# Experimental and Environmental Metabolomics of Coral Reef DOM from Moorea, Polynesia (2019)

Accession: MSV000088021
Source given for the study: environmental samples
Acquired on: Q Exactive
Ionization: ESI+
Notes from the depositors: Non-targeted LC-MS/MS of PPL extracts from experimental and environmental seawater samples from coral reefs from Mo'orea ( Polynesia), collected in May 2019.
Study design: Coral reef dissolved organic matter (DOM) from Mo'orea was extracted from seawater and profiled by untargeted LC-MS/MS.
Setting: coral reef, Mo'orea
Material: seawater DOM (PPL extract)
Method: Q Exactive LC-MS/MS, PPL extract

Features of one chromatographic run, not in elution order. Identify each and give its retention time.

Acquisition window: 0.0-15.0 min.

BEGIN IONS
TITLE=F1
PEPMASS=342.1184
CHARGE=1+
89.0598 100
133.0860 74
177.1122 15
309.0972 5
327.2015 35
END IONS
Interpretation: Ion formula C15H20NO8+; adduct and structure open. Another ion of the same compound would help confirm this. (p = 0.97). It comes off at 3.14 min.
Annotated peaks: 133.0860 C6H13O3+ | 89.0598 C4H9O2+

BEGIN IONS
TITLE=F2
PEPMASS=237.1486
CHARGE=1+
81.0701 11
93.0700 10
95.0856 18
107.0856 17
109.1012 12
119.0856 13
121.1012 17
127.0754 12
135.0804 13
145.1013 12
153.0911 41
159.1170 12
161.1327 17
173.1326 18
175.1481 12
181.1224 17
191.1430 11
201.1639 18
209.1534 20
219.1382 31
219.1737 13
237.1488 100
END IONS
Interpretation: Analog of Walleminone (C=C1CC(O)C(O)C(C)C(=O)CC2C1CC2(C)C); mass difference -16.0313, -CH4. 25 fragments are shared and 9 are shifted. Ion C14H21O3+, neutral C14H20O3. Treat the relationship as a lead only. It comes off at 10.05 min.
Annotated peaks: 237.1488 C14H21O3+ (precursor) | 219.1382 C14H19O2+ (loss of H2O) | 181.1224 C11H17O2+ (loss of C3H4O) | 175.1481 C13H19+ (loss of CH2O3) | 173.1326 C13H17+ (loss of CH2O2 + H2O) | 161.1327 C12H17+ (loss of C2H4O3) | 159.1170 C12H15+ (loss of C2H6O3) | 153.0911 C9H13O2+ (loss of C5H8O) | 145.1013 C11H13+ (loss of C3H8O3) | 135.0804 C9H11O+ (loss of C5H10O2) | 121.1012 C9H13+ (loss of C5H8O3) | 119.0856 C9H11+ (loss of C5H10O3) | 109.1012 C8H13+ (loss of C6H8O3) | 107.0856 C8H11+ (loss of C6H10O3) | 95.0856 C7H11+ (loss of C7H10O3) | 93.0700 C7H9+ (loss of C7H12O3) | 81.0701 C6H9+ (loss of C8H12O3)

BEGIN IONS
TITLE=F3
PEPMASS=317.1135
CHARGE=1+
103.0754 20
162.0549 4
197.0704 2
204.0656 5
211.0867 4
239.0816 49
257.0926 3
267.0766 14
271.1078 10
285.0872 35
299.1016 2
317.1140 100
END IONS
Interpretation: Ion C16H17N2O5+, likely [M+H]+ of C16H16N2O5; structure open. (p = 0.85). It comes off at 3.52 min.
Annotated peaks: 317.1140 C16H17N2O5+ (precursor) | 285.0872 C15H13N2O4+ (loss of CH4O) | 271.1078 C15H15N2O3+ (loss of CH2O2) | 267.0766 C15H11N2O3+ (loss of CH6O2) | 257.0926 C14H13N2O3+ (loss of C2H4O2) | 239.0816 C14H11N2O2+ (loss of C2H6O3) | 211.0867 C13H11N2O+ (loss of C3H6O4) | 204.0656 C11H10NO3+ (loss of C5H7NO2) | 197.0704 C12H9N2O+ (loss of C4H8O4) | 162.0549 C9H8NO2+ (loss of C7H9NO3) | 103.0754 C5H11O2+

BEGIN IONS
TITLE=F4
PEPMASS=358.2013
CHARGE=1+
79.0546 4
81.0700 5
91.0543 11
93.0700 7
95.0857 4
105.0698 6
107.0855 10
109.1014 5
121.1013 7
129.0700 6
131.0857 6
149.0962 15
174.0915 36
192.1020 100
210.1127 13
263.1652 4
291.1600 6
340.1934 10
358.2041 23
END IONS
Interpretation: Ion formula C21H28NO4+; adduct and structure open. (p = 0.99). It comes off at 8.88 min.
Annotated peaks: 358.2041 C21H28NO4+ (precursor) | 291.1600 C17H23O4+ (loss of C4H5N) | 263.1652 C16H23O3+ (loss of C5H5NO) | 210.1127 C11H16NO3+ (loss of C10H12O) | 192.1020 C11H14NO2+ (loss of C10H14O2) | 174.0915 C11H12NO+ (loss of C10H16O3) | 149.0962 C10H13O+ | 131.0857 C10H11+ | 129.0700 C10H9+ | 121.1013 C9H13+ | 109.1014 C8H13+ | 107.0855 C8H11+ | 105.0698 C8H9+ | 95.0857 C7H11+ | 93.0700 C7H9+ | 91.0543 C7H7+ | 81.0700 C6H9+ | 79.0546 C6H7+

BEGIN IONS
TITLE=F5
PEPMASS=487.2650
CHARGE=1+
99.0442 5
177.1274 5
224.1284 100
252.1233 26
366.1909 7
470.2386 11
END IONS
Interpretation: Ion formula probably C23H39N2O9+. (p = 0.75). It comes off at 9.48 min.
Annotated peaks: 470.2386 C23H36NO9+ (loss of NH3) | 366.1909 C19H28NO6+ (loss of C4H11NO3) | 252.1233 C13H18NO4+ | 224.1284 C12H18NO3+ | 177.1274 C12H17O+ | 99.0442 C5H7O2+

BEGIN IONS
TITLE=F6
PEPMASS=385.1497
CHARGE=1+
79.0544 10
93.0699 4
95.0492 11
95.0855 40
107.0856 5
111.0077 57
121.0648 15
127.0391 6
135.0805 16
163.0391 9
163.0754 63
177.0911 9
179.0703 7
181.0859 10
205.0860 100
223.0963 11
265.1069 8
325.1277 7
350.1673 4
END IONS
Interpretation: Ion C18H25O9+, likely [M+H]+ of C18H24O9; structure open. (p = 0.97). It comes off at 6.79 min.
Annotated peaks: 325.1277 C16H21O7+ (loss of C2H4O2) | 265.1069 C14H17O5+ (loss of C4H8O4) | 223.0963 C12H15O4+ (loss of C6H10O5) | 205.0860 C12H13O3+ (loss of C6H12O6) | 181.0859 C10H13O3+ | 179.0703 C10H11O3+ | 177.0911 C11H13O2+ | 163.0754 C10H11O2+ | 163.0391 C9H7O3+ | 135.0805 C9H11O+ | 127.0391 C6H7O3+ | 121.0648 C8H9O+ | 111.0077 C5H3O3+ | 107.0856 C8H11+ | 95.0855 C7H11+ | 95.0492 C6H7O+ | 93.0699 C7H9+ | 79.0544 C6H7+

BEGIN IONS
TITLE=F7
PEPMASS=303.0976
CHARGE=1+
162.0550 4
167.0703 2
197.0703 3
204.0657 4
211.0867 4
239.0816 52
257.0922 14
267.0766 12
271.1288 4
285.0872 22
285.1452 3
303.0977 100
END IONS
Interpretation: Ion formula C15H15N2O5+; adduct and structure open. (p = 1.00). It comes off at 2.89 min.
Annotated peaks: 303.0977 C15H15N2O5+ (precursor) | 285.0872 C15H13N2O4+ (loss of H2O) | 267.0766 C15H11N2O3+ (loss of 2 H2O) | 257.0922 C14H13N2O3+ (loss of CH2O2) | 239.0816 C14H11N2O2+ (loss of CH2O2 + H2O) | 211.0867 C13H11N2O+ (loss of C2H4O4) | 204.0657 C11H10NO3+ (loss of C4H5NO2) | 197.0703 C12H9N2O+ (loss of C3H6O4) | 167.0703 C9H11O3+ (loss of C6H4N2O2) | 162.0550 C9H8NO2+ (loss of C6H7NO3)

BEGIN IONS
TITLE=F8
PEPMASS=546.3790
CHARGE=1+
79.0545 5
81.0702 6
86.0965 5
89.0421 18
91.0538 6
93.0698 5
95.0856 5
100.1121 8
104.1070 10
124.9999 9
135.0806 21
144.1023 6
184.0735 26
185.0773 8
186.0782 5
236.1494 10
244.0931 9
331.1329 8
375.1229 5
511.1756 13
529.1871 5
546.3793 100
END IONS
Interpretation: lyso-DGTS or lyso-DGTA betaine lipid; LDGTS 22:6; C32H51NO6; [M+H]+. It comes off at 10.01 min.
Annotated peaks: 546.3793 C32H52NO6+ (precursor) | 236.1494 C10H22NO5+ | 144.1023 C7H14NO2+ | 135.0806 C9H11O+ | 100.1121 C6H14N+ | 95.0856 C7H11+ | 93.0698 C7H9+ | 91.0538 C7H7+ | 81.0702 C6H9+ | 79.0545 C6H7+

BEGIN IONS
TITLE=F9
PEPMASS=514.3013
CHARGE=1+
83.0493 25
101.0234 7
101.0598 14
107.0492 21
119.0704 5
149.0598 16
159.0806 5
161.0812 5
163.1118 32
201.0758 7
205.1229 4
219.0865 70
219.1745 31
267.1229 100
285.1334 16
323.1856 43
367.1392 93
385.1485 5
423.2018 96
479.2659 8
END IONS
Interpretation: Ion C26H44NO9+, likely [M+NH4]+ of C26H40O9; structure open. Class: Benzene and substituted derivatives. (p = 0.97). It comes off at 9.62 min.
Annotated peaks: 385.1485 C18H25O9+ (loss of C8H19N) | 323.1856 C18H27O5+ (loss of C8H17NO4) | 285.1334 C14H21O6+ | 267.1229 C14H19O5+ | 219.1745 C15H23O+ | 219.0865 C9H15O6+ | 205.1229 C13H17O2+ | 201.0758 C9H13O5+ | 163.1118 C11H15O+ | 161.0812 C7H13O4+ | 159.0806 C11H11O+ | 149.0598 C9H9O2+ | 119.0704 C5H11O3+ | 107.0492 C7H7O+ | 101.0598 C5H9O2+ | 101.0234 C4H5O3+ | 83.0493 C5H7O+
Structure candidates for C26H40O9 [M+NH4]+, most likely first: CC(C)(C)c1cc(CCC(=O)OCC(CO)(CO)COC(=O)CCC(=O)O)cc(C(C)(C)C)c1O (in silico) (17%) | not listed (83%)

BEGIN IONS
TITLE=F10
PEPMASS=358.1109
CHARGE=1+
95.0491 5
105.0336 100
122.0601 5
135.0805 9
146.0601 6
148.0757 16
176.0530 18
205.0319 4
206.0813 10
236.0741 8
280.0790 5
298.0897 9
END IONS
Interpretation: Ion C19H20NO4S+, likely [M+H]+ of C19H19NO4S; structure open. (p = 0.97). It comes off at 9.11 min.
Annotated peaks: 298.0897 C17H16NO2S+ (loss of C2H4O2) | 280.0790 C17H14NOS+ (loss of C2H6O3) | 236.0741 C12H14NO2S+ (loss of C7H6O2) | 206.0813 C11H12NO3+ (loss of C8H8OS) | 205.0319 C11H9O2S+ (loss of C8H11NO2) | 176.0530 C10H10NS+ (loss of C9H10O4) | 148.0757 C9H10NO+ | 146.0601 C9H8NO+ | 135.0805 C9H11O+ | 122.0601 C7H8NO+ | 105.0336 C7H5O+ | 95.0491 C6H7O+
Structure candidates for C19H19NO4S [M+H]+, most likely first: COC(=O)C(CSCC(=O)c1ccccc1)NC(=O)c1ccccc1 (in silico) (10%) | not listed (90%)
